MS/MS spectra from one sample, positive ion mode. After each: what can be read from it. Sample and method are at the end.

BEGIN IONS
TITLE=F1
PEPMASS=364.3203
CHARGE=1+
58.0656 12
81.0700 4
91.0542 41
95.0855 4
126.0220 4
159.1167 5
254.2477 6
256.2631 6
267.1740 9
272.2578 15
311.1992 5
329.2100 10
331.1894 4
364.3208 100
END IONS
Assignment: Ion formula C23H42NO2+; adduct and structure open. (p = 0.96). Eluted at 204 s.
Annotated peaks: 364.3208 = precursor; 272.2578 = C16H34NO2+ loss of C7H8; 256.2631 = C16H34NO+; 254.2477 = C16H32NO+; 159.1167 = C12H15+; 95.0855 = C7H11+; 91.0542 = C7H7+; 81.0700 = C6H9+; 58.0656 = C3H8N+
Candidates for C23H42NO2 [M]+, with the chance of each: benzoxonium chloride, CCCCCCCCCCCC[N+](CCO)(CCO)Cc1ccccc1, p=0.06; C[N+](C)(CCCCCCCCCCCCC(O)CO)Cc1ccccc1 (in silico), p=0.06; not listed, p=0.88

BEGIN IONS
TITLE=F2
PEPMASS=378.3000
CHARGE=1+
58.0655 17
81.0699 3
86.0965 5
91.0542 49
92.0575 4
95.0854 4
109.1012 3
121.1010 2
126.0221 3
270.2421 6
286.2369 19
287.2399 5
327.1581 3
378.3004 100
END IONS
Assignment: Ion formula C23H40NO3+; adduct and structure open. (p = 0.96). Eluted at 204 s.
Annotated peaks: 378.3004 = precursor; 286.2369 = C16H32NO3+ loss of C7H8; 270.2421 = C16H32NO2+; 121.1010 = C9H13+; 109.1012 = C8H13+; 95.0854 = C7H11+; 91.0542 = C7H7+; 86.0965 = C5H12N+; 81.0699 = C6H9+; 58.0655 = C3H8N+

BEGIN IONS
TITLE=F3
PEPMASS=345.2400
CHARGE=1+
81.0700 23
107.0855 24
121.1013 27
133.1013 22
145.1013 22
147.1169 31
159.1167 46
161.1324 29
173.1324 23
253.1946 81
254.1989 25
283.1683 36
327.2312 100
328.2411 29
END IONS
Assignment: Ion formula C22H33O3+; adduct and structure open. (p = 1.00). Eluted at 212 s.
Annotated peaks: 328.2411 = C22H32O2+•; 327.2312 = C22H31O2+ loss of H2O; 283.1683 = C19H23O2+ loss of C3H10O; 253.1946 = C19H25+ loss of C3H8O3; 173.1324 = C13H17+; 161.1324 = C12H17+; 159.1167 = C12H15+; 147.1169 = C11H15+; 145.1013 = C11H13+; 133.1013 = C10H13+; 121.1013 = C9H13+; 107.0855 = C8H11+; 81.0700 = C6H9+
Candidates, with the chance of each: Dinorhyocholic acid, CC(C(=O)O)C1CCC2C3C(O)C(O)C4CC(O)CCC4(C)C3CCC12C as [M+H-2H2O]+, p=0.17; CC1C(=O)OC2CC3C4CCC5CC6OC6CC5(C)C4CCC3(C)C21 as [M+H]+, p=0.09; CC1C(=O)OC2CC3C4CCC5CC(O)C(O)CC5(C)C4CCC3(C)C21 as [M+H-H2O]+, p=0.07; CC(C(=O)O)C1CCC2C3CC(=O)C45CC4CCC5(C)C3CCC12C as [M+H]+, p=0.04; CC1C(=O)OC2CC3C4CCC5CC(=O)CCC5(C)C4CCC3(C)C21 as [M+H]+, p=0.04; not listed, p=0.59

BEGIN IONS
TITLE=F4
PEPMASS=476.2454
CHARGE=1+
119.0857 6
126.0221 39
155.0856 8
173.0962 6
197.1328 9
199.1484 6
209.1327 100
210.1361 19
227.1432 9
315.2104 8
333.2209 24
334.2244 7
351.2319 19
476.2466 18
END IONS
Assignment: Ion formula C26H38NO5S+; adduct and structure open. Likely class: Steroids and steroid derivatives. (p = 0.95). Eluted at 213 s.
Annotated peaks: 476.2466 = precursor; 351.2319 = C24H31O2+; 333.2209 = C24H29O+; 315.2104 = C24H27+; 227.1432 = C16H19O+; 209.1327 = C16H17+; 199.1484 = C15H19+; 197.1328 = C15H17+; 173.0962 = C12H13O+; 155.0856 = C12H11+; 126.0221 = C2H8NO3S+; 119.0857 = C9H11+

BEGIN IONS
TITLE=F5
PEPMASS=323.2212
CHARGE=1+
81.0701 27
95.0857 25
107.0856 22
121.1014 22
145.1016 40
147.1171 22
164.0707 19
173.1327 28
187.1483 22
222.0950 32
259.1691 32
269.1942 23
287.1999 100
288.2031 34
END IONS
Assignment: Ion formula C19H31O4+; adduct and structure open. (p = 0.99). Eluted at 225 s.
Annotated peaks: 287.1999 = C19H27O2+ loss of 2 H2O; 259.1691 = C17H23O2+ loss of C2H8O2; 187.1483 = C14H19+; 173.1327 = C13H17+; 147.1171 = C11H15+; 145.1016 = C11H13+; 121.1014 = C9H13+; 107.0856 = C8H11+; 95.0857 = C7H11+; 81.0701 = C6H9+

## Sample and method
Organism: Mus musculus
Acquired on: Q Exactive
Preparation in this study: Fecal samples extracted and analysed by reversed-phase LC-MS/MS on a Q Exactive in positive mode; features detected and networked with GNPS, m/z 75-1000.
Run details: medium: high-fat diet; material: feces; genotype: Ldlr knockout; time: age 15 weeks; method: RPLC positive mode Q Exactive; health: healthy; treatment: air (control)
Study: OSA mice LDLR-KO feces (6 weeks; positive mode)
